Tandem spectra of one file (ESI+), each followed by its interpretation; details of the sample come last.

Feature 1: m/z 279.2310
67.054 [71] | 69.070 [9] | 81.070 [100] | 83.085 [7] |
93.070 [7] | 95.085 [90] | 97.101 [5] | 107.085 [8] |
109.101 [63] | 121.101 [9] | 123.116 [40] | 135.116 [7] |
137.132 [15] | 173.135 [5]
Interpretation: The ion is C18H31O2+. Likely class: Fatty Acyls. RT = 6.3 min.
Fragment ions: m/z 137.132 C10H17+ | m/z 135.116 C10H15+ | m/z 123.116 C9H15+ | m/z 109.101 C8H13+ | m/z 107.085 C8H11+ | m/z 97.101 C7H13+ | m/z 95.085 C7H11+ | m/z 93.070 C7H9+ | m/z 83.085 C6H11+ | m/z 81.070 C6H9+ | m/z 69.070 C5H9+ | m/z 67.054 C5H7+

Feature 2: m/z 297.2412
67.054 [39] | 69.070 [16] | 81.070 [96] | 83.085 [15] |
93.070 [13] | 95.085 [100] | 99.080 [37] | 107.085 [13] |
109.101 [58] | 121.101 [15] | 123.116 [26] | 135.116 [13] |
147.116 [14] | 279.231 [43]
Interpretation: The ion is C18H33O3+. RT = 6.3 min.
Fragment ions: m/z 279.231 C18H31O2+ (H2O lost) | m/z 147.116 C11H15+ | m/z 135.116 C10H15+ | m/z 123.116 C9H15+ | m/z 109.101 C8H13+ | m/z 107.085 C8H11+ | m/z 99.080 C6H11O+ | m/z 95.085 C7H11+ | m/z 93.070 C7H9+ | m/z 83.085 C6H11+ | m/z 81.070 C6H9+ | m/z 69.070 C5H9+ | m/z 67.054 C5H7+

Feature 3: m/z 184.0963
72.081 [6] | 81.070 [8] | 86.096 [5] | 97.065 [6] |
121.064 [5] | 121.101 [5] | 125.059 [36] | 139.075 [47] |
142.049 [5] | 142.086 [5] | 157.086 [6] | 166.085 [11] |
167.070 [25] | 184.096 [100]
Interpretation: C9H14NO3+; most likely C9H13NO3 as [M+H]+. No structure assigned. RT = 6.3 min.
Fragment ions: m/z 184.096 C9H14NO3+ (precursor) | m/z 167.070 C9H11O3+ (NH3 lost) | m/z 166.085 C9H12NO2+ (H2O lost) | m/z 157.086 C8H13O3+ (HCN lost) | m/z 142.086 C7H12NO2+ (C2H2O lost) | m/z 142.049 C6H8NO3+ (C3H6 lost) | m/z 139.075 C8H11O2+ (CH3NO lost) | m/z 125.059 C7H9O2+ (C2H5NO lost) | m/z 121.064 C8H9O+ (CH5NO2 lost) | m/z 97.065 C6H9O+ (C3H5NO2 lost) | m/z 86.096 C5H12N+ (C4H2O3 lost) | m/z 81.070 C6H9+ | m/z 72.081 C4H10N+
Ranked candidates for C9H13NO3 [M+H]+: 3-Aipta, CC(=O)C1=C(O)C(C(C)C)NC1=O: 15% | none of these: 85%

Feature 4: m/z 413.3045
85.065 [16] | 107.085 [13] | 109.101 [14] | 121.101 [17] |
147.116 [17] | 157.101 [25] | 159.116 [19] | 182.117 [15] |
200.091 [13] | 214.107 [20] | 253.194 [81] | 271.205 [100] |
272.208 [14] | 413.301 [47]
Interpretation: The ion is C27H41O3+. Likely class: Steroids and steroid derivatives. RT = 6.3 min.
Fragment ions: m/z 413.301 C27H41O3+ (precursor) | m/z 271.205 C19H27O+ | m/z 253.194 C19H25+ | m/z 159.116 C12H15+ | m/z 157.101 C12H13+ | m/z 147.116 C11H15+ | m/z 109.101 C8H13+ | m/z 107.085 C8H11+ | m/z 85.065 C5H9O+

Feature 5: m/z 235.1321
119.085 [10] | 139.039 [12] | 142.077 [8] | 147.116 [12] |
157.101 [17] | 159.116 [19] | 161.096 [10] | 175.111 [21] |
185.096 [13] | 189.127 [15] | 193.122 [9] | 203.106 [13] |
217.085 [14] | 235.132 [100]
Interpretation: The ion is C14H19O3+. Likely class: Pyrans. RT = 6.4 min.
Fragment ions: m/z 235.132 C14H19O3+ (precursor) | m/z 203.106 C13H15O2+ (CH4O lost) | m/z 193.122 C12H17O2+ (C2H2O lost) | m/z 189.127 C13H17O+ (CH2O2 lost) | m/z 185.096 C13H13O+ (CH6O2 lost) | m/z 175.111 C12H15O+ (C2H4O2 lost) | m/z 161.096 C11H13O+ (C3H6O2 lost) | m/z 159.116 C12H15+ (C2H4O3 lost) | m/z 157.101 C12H13+ (C2H6O3 lost) | m/z 147.116 C11H15+ (C3H4O3 lost) | m/z 142.077 C11H10+• | m/z 139.039 C7H7O3+ (C7H12 lost) | m/z 119.085 C9H11+

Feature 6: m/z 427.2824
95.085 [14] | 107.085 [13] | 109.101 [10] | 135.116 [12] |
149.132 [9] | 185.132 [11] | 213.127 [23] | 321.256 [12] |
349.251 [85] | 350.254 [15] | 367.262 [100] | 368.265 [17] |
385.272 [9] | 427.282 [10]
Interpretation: The ion is C27H39O4+. RT = 6.4 min.
Fragment ions: m/z 427.282 C27H39O4+ (precursor) | m/z 385.272 C25H37O3+ (C2H2O lost) | m/z 367.262 C25H35O2+ (C2H4O2 lost) | m/z 349.251 C25H33O+ (C2H6O3 lost) | m/z 321.256 C24H33+ | m/z 213.127 C15H17O+ | m/z 185.132 C14H17+ | m/z 149.132 C11H17+ | m/z 135.116 C10H15+ | m/z 109.101 C8H13+ | m/z 107.085 C8H11+ | m/z 95.085 C7H11+

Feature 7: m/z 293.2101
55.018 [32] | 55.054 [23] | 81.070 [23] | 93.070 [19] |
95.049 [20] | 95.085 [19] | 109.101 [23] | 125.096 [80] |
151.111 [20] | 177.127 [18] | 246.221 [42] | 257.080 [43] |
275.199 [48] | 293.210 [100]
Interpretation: The ion is C18H29O3+. RT = 6.4 min.
Fragment ions: m/z 293.210 C18H29O3+ (precursor) | m/z 275.199 C18H27O2+ (H2O lost) | m/z 177.127 C12H17O+ | m/z 151.111 C10H15O+ | m/z 125.096 C8H13O+ | m/z 109.101 C8H13+ | m/z 95.085 C7H11+ | m/z 95.049 C6H7O+ | m/z 93.070 C7H9+ | m/z 81.070 C6H9+ | m/z 55.054 C4H7+ | m/z 55.018 C3H3O+

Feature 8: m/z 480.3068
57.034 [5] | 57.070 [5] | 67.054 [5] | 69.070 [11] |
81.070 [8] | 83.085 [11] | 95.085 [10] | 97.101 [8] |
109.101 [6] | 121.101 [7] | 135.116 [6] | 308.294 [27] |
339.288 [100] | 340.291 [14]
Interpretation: Level 3: LPE 18:1 | C23H46NO7P | [M+H]+. The chain is known only by its carbons and double bonds. RT = 6.4 min.
Fragment ions: m/z 339.288 C21H39O3+ | m/z 308.294 C20H38NO+ | m/z 135.116 C10H15+ | m/z 109.101 C8H13+ | m/z 97.101 C7H13+ | m/z 95.085 C7H11+ | m/z 83.085 C6H11+ | m/z 81.070 C6H9+ | m/z 69.070 C5H9+ | m/z 67.054 C5H7+ | m/z 57.070 C4H9+ | m/z 57.034 C3H5O+

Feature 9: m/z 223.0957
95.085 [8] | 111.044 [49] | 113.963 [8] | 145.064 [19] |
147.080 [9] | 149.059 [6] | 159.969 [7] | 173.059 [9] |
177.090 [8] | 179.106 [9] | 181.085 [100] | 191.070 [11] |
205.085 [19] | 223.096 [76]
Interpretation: The ion is C12H15O4+. RT = 6.5 min.
Fragment ions: m/z 223.096 C12H15O4+ (precursor) | m/z 205.085 C12H13O3+ (H2O lost) | m/z 191.070 C11H11O3+ (CH4O lost) | m/z 181.085 C10H13O3+ (C2H2O lost) | m/z 179.106 C11H15O2+ (CO2 lost) | m/z 177.090 C11H13O2+ (CH2O2 lost) | m/z 173.059 C11H9O2+ (CH6O2 lost) | m/z 149.059 C9H9O2+ (C3H6O2 lost) | m/z 147.080 C10H11O+ (C2H4O3 lost) | m/z 145.064 C10H9O+ (C2H6O3 lost) | m/z 111.044 C6H7O2+ | m/z 95.085 C7H11+

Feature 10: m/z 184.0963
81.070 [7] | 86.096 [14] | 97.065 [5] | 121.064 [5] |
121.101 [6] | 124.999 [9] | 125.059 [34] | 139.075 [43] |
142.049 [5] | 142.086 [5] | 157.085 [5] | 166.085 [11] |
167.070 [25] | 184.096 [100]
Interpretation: The ion is C9H14NO3+. RT = 6.5 min.
Fragment ions: m/z 184.096 C9H14NO3+ (precursor) | m/z 167.070 C9H11O3+ (NH3 lost) | m/z 166.085 C9H12NO2+ (H2O lost) | m/z 157.085 C8H13O3+ (HCN lost) | m/z 142.086 C7H12NO2+ (C2H2O lost) | m/z 142.049 C6H8NO3+ (C3H6 lost) | m/z 139.075 C8H11O2+ (CH3NO lost) | m/z 125.059 C7H9O2+ (C2H5NO lost) | m/z 121.064 C8H9O+ (CH5NO2 lost) | m/z 97.065 C6H9O+ (C3H5NO2 lost) | m/z 86.096 C5H12N+ (C4H2O3 lost) | m/z 81.070 C6H9+

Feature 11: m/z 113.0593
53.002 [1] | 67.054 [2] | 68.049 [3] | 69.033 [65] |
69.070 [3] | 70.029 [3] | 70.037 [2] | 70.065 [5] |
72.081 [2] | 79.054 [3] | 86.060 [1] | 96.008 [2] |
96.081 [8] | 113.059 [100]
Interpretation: The ion is C6H9O2+. RT = 6.5 min.
Fragment ions: m/z 113.059 C6H9O2+ (precursor) | m/z 69.070 C5H9+ (CO2 lost) | m/z 69.033 C4H5O+ (C2H4O lost)
Ranked candidates for C6H10O3 [M+H-H2O]+: (Hydroxyethyl)methacrylate, C=C(C)C(=O)OCCO: 39% | none of these: 61%

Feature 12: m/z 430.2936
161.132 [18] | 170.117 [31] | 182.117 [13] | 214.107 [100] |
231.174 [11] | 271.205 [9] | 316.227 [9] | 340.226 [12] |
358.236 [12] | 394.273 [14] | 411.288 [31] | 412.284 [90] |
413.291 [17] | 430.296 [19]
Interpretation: Level 3: C26H39NO4 | [M+H]+ | CCC(C)c1c(O)c(C(=O)C2C3C(C)CC(C)CC3C=CC2C2(C)OC2C)c(O)n1C or isomer. RT = 6.6 min.
Fragment ions: m/z 430.296 C26H40NO4+ (precursor) | m/z 412.284 C26H38NO3+ (H2O lost) | m/z 394.273 C26H36NO2+ (2 H2O lost) | m/z 358.236 C22H32NO3+ (C4H8O lost) | m/z 340.226 C22H30NO2+ (C4H10O2 lost) | m/z 316.227 C20H30NO2+ | m/z 231.174 C16H23O+ | m/z 214.107 C10H16NO4+ | m/z 182.117 C10H16NO2+ | m/z 170.117 C9H16NO2+ | m/z 161.132 C12H17+

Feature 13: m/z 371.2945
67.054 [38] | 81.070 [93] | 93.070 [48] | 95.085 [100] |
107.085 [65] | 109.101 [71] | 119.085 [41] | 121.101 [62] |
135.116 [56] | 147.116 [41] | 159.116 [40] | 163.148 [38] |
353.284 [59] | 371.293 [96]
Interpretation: The ion is C25H39O2+. RT = 6.6 min.
Fragment ions: m/z 371.293 C25H39O2+ (precursor) | m/z 353.284 C25H37O+ (H2O lost) | m/z 163.148 C12H19+ | m/z 159.116 C12H15+ | m/z 147.116 C11H15+ | m/z 135.116 C10H15+ | m/z 119.085 C9H11+ | m/z 109.101 C8H13+ | m/z 107.085 C8H11+ | m/z 95.085 C7H11+ | m/z 93.070 C7H9+ | m/z 81.070 C6H9+ | m/z 67.054 C5H7+

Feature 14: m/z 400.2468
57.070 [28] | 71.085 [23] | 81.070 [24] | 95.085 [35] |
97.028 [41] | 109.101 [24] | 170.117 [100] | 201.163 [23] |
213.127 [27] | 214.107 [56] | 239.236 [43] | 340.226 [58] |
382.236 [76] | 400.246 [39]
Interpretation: The ion is C24H34NO4+. RT = 6.6 min.
Fragment ions: m/z 400.246 C24H34NO4+ (precursor) | m/z 382.236 C24H32NO3+ (H2O lost) | m/z 340.226 C22H30NO2+ (C2H4O2 lost) | m/z 214.107 C10H16NO4+ | m/z 213.127 C15H17O+ | m/z 201.163 C15H21+ | m/z 170.117 C9H16NO2+ | m/z 109.101 C8H13+ | m/z 97.028 C5H5O2+ | m/z 95.085 C7H11+ | m/z 81.070 C6H9+ | m/z 71.085 C5H11+ | m/z 57.070 C4H9+

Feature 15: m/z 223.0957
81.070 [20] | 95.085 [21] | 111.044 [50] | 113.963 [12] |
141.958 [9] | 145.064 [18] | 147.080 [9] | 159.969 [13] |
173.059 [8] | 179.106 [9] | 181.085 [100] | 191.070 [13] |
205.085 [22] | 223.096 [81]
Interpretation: The ion is C12H15O4+. RT = 6.6 min.
Fragment ions: m/z 223.096 C12H15O4+ (precursor) | m/z 205.085 C12H13O3+ (H2O lost) | m/z 191.070 C11H11O3+ (CH4O lost) | m/z 181.085 C10H13O3+ (C2H2O lost) | m/z 179.106 C11H15O2+ (CO2 lost) | m/z 173.059 C11H9O2+ (CH6O2 lost) | m/z 147.080 C10H11O+ (C2H4O3 lost) | m/z 145.064 C10H9O+ (C2H6O3 lost) | m/z 111.044 C6H7O2+ | m/z 95.085 C7H11+ | m/z 81.070 C6H9+

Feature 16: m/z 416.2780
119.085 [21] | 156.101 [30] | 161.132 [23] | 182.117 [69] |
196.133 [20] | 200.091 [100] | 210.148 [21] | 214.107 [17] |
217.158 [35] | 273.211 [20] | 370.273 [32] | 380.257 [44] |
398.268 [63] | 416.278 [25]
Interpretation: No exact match. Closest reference: a known compound, CCC(C)c1c(O)c(C(=O)C2C3C(C)CC(C)CC3C=CC2C2(C)OC2C)c(O)n1C ([M+H]+ 430.2952), shifted by -14.0157 (-CH2). 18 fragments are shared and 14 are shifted. Ion C25H38NO4+, neutral C25H37NO4. The scaffold is a hypothesis. RT = 6.7 min.
Fragment ions: m/z 416.278 C25H38NO4+ (precursor) | m/z 398.268 C25H36NO3+ (H2O lost) | m/z 380.257 C25H34NO2+ (2 H2O lost) | m/z 370.273 C24H36NO2+ (CH2O2 lost) | m/z 217.158 C15H21O+ | m/z 214.107 C10H16NO4+ | m/z 210.148 C12H20NO2+ | m/z 200.091 C9H14NO4+ | m/z 196.133 C11H18NO2+ | m/z 182.117 C10H16NO2+ | m/z 161.132 C12H17+ | m/z 156.101 C8H14NO2+ | m/z 119.085 C9H11+

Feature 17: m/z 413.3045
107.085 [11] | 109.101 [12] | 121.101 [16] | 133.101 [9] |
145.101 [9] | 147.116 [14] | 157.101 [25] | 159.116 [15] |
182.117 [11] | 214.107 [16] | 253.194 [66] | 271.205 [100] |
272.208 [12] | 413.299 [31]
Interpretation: The ion is C27H41O3+. Likely class: Steroids and steroid derivatives. RT = 6.7 min.
Fragment ions: m/z 413.299 C27H41O3+ (precursor) | m/z 271.205 C19H27O+ | m/z 253.194 C19H25+ | m/z 159.116 C12H15+ | m/z 157.101 C12H13+ | m/z 147.116 C11H15+ | m/z 145.101 C11H13+ | m/z 133.101 C10H13+ | m/z 109.101 C8H13+ | m/z 107.085 C8H11+

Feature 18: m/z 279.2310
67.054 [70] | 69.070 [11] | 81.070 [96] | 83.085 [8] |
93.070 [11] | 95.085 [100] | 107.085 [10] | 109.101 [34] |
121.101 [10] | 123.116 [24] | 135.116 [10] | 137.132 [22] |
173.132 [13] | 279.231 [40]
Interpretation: The ion is C18H31O2+. Likely class: Fatty Acyls. RT = 6.7 min.
Fragment ions: m/z 279.231 C18H31O2+ (precursor) | m/z 137.132 C10H17+ | m/z 135.116 C10H15+ | m/z 123.116 C9H15+ | m/z 109.101 C8H13+ | m/z 107.085 C8H11+ | m/z 95.085 C7H11+ | m/z 93.070 C7H9+ | m/z 83.085 C6H11+ | m/z 81.070 C6H9+ | m/z 69.070 C5H9+ | m/z 67.054 C5H7+

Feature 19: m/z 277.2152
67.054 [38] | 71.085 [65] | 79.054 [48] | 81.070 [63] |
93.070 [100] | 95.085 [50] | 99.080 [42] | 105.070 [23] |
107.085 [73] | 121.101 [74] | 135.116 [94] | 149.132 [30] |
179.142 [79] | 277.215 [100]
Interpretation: The ion is C18H29O2+. Possibly formed in the source. RT = 6.7 min.
Fragment ions: m/z 277.215 C18H29O2+ (precursor) | m/z 179.142 C12H19O+ (C6H10O lost) | m/z 149.132 C11H17+ | m/z 135.116 C10H15+ | m/z 107.085 C8H11+ | m/z 105.070 C8H9+ | m/z 99.080 C6H11O+ | m/z 95.085 C7H11+ | m/z 93.070 C7H9+ | m/z 81.070 C6H9+ | m/z 79.054 C6H7+ | m/z 71.085 C5H11+ | m/z 67.054 C5H7+

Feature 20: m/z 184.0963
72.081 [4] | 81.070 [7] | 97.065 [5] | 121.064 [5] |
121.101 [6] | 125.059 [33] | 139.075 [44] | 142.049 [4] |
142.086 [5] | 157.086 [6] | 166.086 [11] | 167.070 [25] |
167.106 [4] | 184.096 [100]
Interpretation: C9H14NO3+; most likely C9H13NO3 as [M+H]+. No structure assigned. RT = 6.7 min.
Fragment ions: m/z 184.096 C9H14NO3+ (precursor) | m/z 167.070 C9H11O3+ (NH3 lost) | m/z 166.086 C9H12NO2+ (H2O lost) | m/z 157.086 C8H13O3+ (HCN lost) | m/z 142.086 C7H12NO2+ (C2H2O lost) | m/z 142.049 C6H8NO3+ (C3H6 lost) | m/z 139.075 C8H11O2+ (CH3NO lost) | m/z 125.059 C7H9O2+ (C2H5NO lost) | m/z 121.064 C8H9O+ (CH5NO2 lost) | m/z 97.065 C6H9O+ (C3H5NO2 lost) | m/z 81.070 C6H9+ | m/z 72.081 C4H10N+
Ranked candidates for C9H13NO3 [M+H]+: 3-Aipta, CC(=O)C1=C(O)C(C(C)C)NC1=O: 20% | none of these: 80%

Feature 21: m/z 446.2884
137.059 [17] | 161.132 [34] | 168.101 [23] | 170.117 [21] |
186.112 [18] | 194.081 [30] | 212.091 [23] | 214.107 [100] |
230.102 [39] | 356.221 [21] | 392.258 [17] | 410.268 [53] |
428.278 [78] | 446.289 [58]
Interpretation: C26H40NO5+; most likely C26H39NO5 as [M+H]+. No structure assigned. RT = 6.7 min.
Fragment ions: m/z 446.289 C26H40NO5+ (precursor) | m/z 428.278 C26H38NO4+ (H2O lost) | m/z 410.268 C26H36NO3+ (2 H2O lost) | m/z 392.258 C26H34NO2+ (3 H2O lost) | m/z 356.221 C22H30NO3+ (C4H10O2 lost) | m/z 230.102 C10H16NO5+ | m/z 214.107 C10H16NO4+ | m/z 212.091 C10H14NO4+ | m/z 194.081 C10H12NO3+ | m/z 186.112 C9H16NO3+ | m/z 170.117 C9H16NO2+ | m/z 168.101 C9H14NO2+ | m/z 161.132 C12H17+ | m/z 137.059 C8H9O2+

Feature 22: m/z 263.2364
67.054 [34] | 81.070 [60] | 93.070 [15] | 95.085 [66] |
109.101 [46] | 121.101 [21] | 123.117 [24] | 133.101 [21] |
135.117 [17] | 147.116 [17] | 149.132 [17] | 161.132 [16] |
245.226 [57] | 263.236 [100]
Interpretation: The ion is C18H31O+. Likely class: Fatty Acyls. RT = 6.7 min.
Fragment ions: m/z 263.236 C18H31O+ (precursor) | m/z 245.226 C18H29+ (H2O lost) | m/z 161.132 C12H17+ | m/z 149.132 C11H17+ | m/z 147.116 C11H15+ | m/z 135.117 C10H15+ | m/z 133.101 C10H13+ | m/z 123.117 C9H15+ | m/z 109.101 C8H13+ | m/z 95.085 C7H11+ | m/z 93.070 C7H9+ | m/z 81.070 C6H9+ | m/z 67.054 C5H7+

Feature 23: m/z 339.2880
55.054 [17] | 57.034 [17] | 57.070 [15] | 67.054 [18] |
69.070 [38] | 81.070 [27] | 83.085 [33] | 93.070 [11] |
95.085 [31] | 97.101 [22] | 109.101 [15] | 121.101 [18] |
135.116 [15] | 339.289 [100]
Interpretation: The ion is C21H39O3+. Likely class: Glycerolipids. RT = 6.7 min.
Fragment ions: m/z 339.289 C21H39O3+ (precursor) | m/z 135.116 C10H15+ | m/z 109.101 C8H13+ | m/z 97.101 C7H13+ | m/z 95.085 C7H11+ | m/z 93.070 C7H9+ | m/z 83.085 C6H11+ | m/z 81.070 C6H9+ | m/z 69.070 C5H9+ | m/z 67.054 C5H7+ | m/z 57.070 C4H9+ | m/z 57.034 C3H5O+ | m/z 55.054 C4H7+

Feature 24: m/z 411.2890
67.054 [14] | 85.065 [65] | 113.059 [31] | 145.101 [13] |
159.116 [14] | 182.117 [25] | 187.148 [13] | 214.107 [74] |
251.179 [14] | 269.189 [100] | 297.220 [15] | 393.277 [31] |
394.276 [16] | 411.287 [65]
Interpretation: The ion is C27H39O3+. Likely class: Steroids and steroid derivatives. RT = 6.8 min.
Fragment ions: m/z 411.287 C27H39O3+ (precursor) | m/z 393.277 C27H37O2+ (H2O lost) | m/z 297.220 C21H29O+ | m/z 269.189 C19H25O+ | m/z 251.179 C19H23+ | m/z 187.148 C14H19+ | m/z 159.116 C12H15+ | m/z 145.101 C11H13+ | m/z 113.059 C6H9O2+ | m/z 85.065 C5H9O+ | m/z 67.054 C5H7+

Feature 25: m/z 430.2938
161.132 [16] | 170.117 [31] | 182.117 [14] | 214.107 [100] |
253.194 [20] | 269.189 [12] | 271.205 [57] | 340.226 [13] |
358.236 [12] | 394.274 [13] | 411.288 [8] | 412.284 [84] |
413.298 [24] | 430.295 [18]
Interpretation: Level 3: C26H39NO4 | [M+H]+ | C12C(C)CC(C)CC1C=CC(C1(C)OC1C)C2C(=O)c1c(O)c(C(C)CC)n(C)c1O or isomer. RT = 6.8 min.
Fragment ions: m/z 430.295 C26H40NO4+ (precursor) | m/z 412.284 C26H38NO3+ (H2O lost) | m/z 394.274 C26H36NO2+ (2 H2O lost) | m/z 358.236 C22H32NO3+ (C4H8O lost) | m/z 340.226 C22H30NO2+ (C4H10O2 lost) | m/z 214.107 C10H16NO4+ | m/z 182.117 C10H16NO2+ | m/z 170.117 C9H16NO2+ | m/z 161.132 C12H17+

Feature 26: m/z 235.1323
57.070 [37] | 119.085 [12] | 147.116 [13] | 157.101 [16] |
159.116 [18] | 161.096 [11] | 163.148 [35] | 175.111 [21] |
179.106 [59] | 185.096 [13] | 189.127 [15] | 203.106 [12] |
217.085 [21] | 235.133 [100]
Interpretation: The ion is C14H19O3+. RT = 6.8 min.
Fragment ions: m/z 235.133 C14H19O3+ (precursor) | m/z 203.106 C13H15O2+ (CH4O lost) | m/z 189.127 C13H17O+ (CH2O2 lost) | m/z 185.096 C13H13O+ (CH6O2 lost) | m/z 179.106 C11H15O2+ (C3H4O lost) | m/z 175.111 C12H15O+ (C2H4O2 lost) | m/z 163.148 C12H19+ (C2O3 lost) | m/z 161.096 C11H13O+ (C3H6O2 lost) | m/z 159.116 C12H15+ (C2H4O3 lost) | m/z 157.101 C12H13+ (C2H6O3 lost) | m/z 147.116 C11H15+ (C3H4O3 lost) | m/z 119.085 C9H11+ | m/z 57.070 C4H9+

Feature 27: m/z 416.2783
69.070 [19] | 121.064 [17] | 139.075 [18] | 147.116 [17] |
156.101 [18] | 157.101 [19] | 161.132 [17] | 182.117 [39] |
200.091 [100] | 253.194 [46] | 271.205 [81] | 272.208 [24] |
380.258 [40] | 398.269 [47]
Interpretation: C25H38NO4+; most likely C25H37NO4 as [M+H]+. No structure assigned. RT = 6.8 min.
Fragment ions: m/z 398.269 C25H36NO3+ (H2O lost) | m/z 380.258 C25H34NO2+ (2 H2O lost) | m/z 271.205 C19H27O+ | m/z 253.194 C19H25+ | m/z 200.091 C9H14NO4+ | m/z 182.117 C10H16NO2+ | m/z 161.132 C12H17+ | m/z 157.101 C12H13+ | m/z 156.101 C8H14NO2+ | m/z 147.116 C11H15+ | m/z 139.075 C8H11O2+ | m/z 121.064 C8H9O+ | m/z 69.070 C5H9+
Ranked candidates for C25H37NO4 [M+H]+: CC1CC(C)C2C(C=CC(C3(C)OC3C)C2C(=O)C2=C(O)C(C(C)C)N(C)C2=O)C1: 20% | none of these: 80%

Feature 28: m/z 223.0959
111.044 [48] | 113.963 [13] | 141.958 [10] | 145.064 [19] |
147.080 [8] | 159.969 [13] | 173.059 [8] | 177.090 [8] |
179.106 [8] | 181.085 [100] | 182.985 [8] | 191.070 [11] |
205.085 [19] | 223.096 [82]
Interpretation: C12H15O4+; most likely C12H14O4 as [M+H]+. No structure assigned. RT = 6.8 min.
Fragment ions: m/z 223.096 C12H15O4+ (precursor) | m/z 205.085 C12H13O3+ (H2O lost) | m/z 191.070 C11H11O3+ (CH4O lost) | m/z 181.085 C10H13O3+ (C2H2O lost) | m/z 179.106 C11H15O2+ (CO2 lost) | m/z 177.090 C11H13O2+ (CH2O2 lost) | m/z 173.059 C11H9O2+ (CH6O2 lost) | m/z 147.080 C10H11O+ (C2H4O3 lost) | m/z 145.064 C10H9O+ (C2H6O3 lost) | m/z 111.044 C6H7O2+

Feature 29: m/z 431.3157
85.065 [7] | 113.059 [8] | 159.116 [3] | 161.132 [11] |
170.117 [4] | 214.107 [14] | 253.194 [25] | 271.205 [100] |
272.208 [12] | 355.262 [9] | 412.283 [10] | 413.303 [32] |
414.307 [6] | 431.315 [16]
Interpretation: C27H43O4+; most likely C27H42O4 as [M+H]+. No structure assigned. Likely class: Steroids and steroid derivatives. RT = 6.8 min.
Fragment ions: m/z 431.315 C27H43O4+ (precursor) | m/z 413.303 C27H41O3+ (H2O lost) | m/z 355.262 C24H35O2+ (C3H8O2 lost) | m/z 271.205 C19H27O+ | m/z 253.194 C19H25+ | m/z 161.132 C12H17+ | m/z 113.059 C6H9O2+ | m/z 85.065 C5H9O+

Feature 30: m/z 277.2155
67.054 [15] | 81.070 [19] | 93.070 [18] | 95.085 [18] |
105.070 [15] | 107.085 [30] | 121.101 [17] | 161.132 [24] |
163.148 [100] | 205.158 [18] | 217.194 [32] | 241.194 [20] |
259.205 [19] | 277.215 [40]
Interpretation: The ion is C18H29O2+. RT = 6.9 min.
Fragment ions: m/z 277.215 C18H29O2+ (precursor) | m/z 259.205 C18H27O+ (H2O lost) | m/z 241.194 C18H25+ (2 H2O lost) | m/z 217.194 C16H25+ (C2H4O2 lost) | m/z 205.158 C14H21O+ (C4H8O lost) | m/z 163.148 C12H19+ | m/z 161.132 C12H17+ | m/z 107.085 C8H11+ | m/z 105.070 C8H9+ | m/z 95.085 C7H11+ | m/z 93.070 C7H9+ | m/z 81.070 C6H9+ | m/z 67.054 C5H7+

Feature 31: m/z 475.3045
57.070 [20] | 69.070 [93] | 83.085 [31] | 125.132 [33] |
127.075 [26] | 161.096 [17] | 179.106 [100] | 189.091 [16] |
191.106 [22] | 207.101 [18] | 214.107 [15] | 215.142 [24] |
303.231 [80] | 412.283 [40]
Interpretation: The ion is C28H43O6+. RT = 6.9 min.
Fragment ions: m/z 303.231 C20H31O2+ | m/z 215.142 C15H19O+ | m/z 207.101 C12H15O3+ | m/z 191.106 C12H15O2+ | m/z 189.091 C12H13O2+ | m/z 179.106 C11H15O2+ | m/z 161.096 C11H13O+ | m/z 127.075 C7H11O2+ | m/z 125.132 C9H17+ | m/z 83.085 C6H11+ | m/z 69.070 C5H9+ | m/z 57.070 C4H9+

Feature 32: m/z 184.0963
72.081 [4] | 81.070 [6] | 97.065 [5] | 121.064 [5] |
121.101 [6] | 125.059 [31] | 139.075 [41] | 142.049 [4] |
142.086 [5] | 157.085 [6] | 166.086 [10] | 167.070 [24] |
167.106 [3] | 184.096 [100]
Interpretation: C9H14NO3+; most likely C9H13NO3 as [M+H]+. No structure assigned. RT = 6.9 min.
Fragment ions: m/z 184.096 C9H14NO3+ (precursor) | m/z 167.070 C9H11O3+ (NH3 lost) | m/z 166.086 C9H12NO2+ (H2O lost) | m/z 157.085 C8H13O3+ (HCN lost) | m/z 142.086 C7H12NO2+ (C2H2O lost) | m/z 142.049 C6H8NO3+ (C3H6 lost) | m/z 139.075 C8H11O2+ (CH3NO lost) | m/z 125.059 C7H9O2+ (C2H5NO lost) | m/z 121.064 C8H9O+ (CH5NO2 lost) | m/z 97.065 C6H9O+ (C3H5NO2 lost) | m/z 81.070 C6H9+ | m/z 72.081 C4H10N+
Ranked candidates for C9H13NO3 [M+H]+: 3-Aipta, CC(=O)C1=C(O)C(C(C)C)NC1=O: 15% | none of these: 85%

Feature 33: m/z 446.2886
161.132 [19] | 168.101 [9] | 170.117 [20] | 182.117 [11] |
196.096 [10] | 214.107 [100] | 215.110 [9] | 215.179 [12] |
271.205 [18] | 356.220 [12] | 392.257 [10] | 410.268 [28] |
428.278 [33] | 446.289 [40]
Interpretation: C26H40NO5+; most likely C26H39NO5 as [M+H]+. No structure assigned. RT = 6.9 min.
Fragment ions: m/z 446.289 C26H40NO5+ (precursor) | m/z 428.278 C26H38NO4+ (H2O lost) | m/z 410.268 C26H36NO3+ (2 H2O lost) | m/z 392.257 C26H34NO2+ (3 H2O lost) | m/z 356.220 C22H30NO3+ (C4H10O2 lost) | m/z 271.205 C19H27O+ | m/z 215.179 C16H23+ | m/z 214.107 C10H16NO4+ | m/z 196.096 C10H14NO3+ | m/z 182.117 C10H16NO2+ | m/z 170.117 C9H16NO2+ | m/z 168.101 C9H14NO2+ | m/z 161.132 C12H17+

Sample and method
Source: Alternaria
Acquired on: Q Exactive
Preparation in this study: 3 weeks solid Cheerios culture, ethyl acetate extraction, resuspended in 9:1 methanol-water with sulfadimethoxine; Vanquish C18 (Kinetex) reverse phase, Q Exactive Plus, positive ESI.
Time: 3 weeks
Material: fungal culture extract
Method: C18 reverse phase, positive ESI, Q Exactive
Extract: ethyl acetate
Dataset: Chemical and Genetic Fungal Diversity
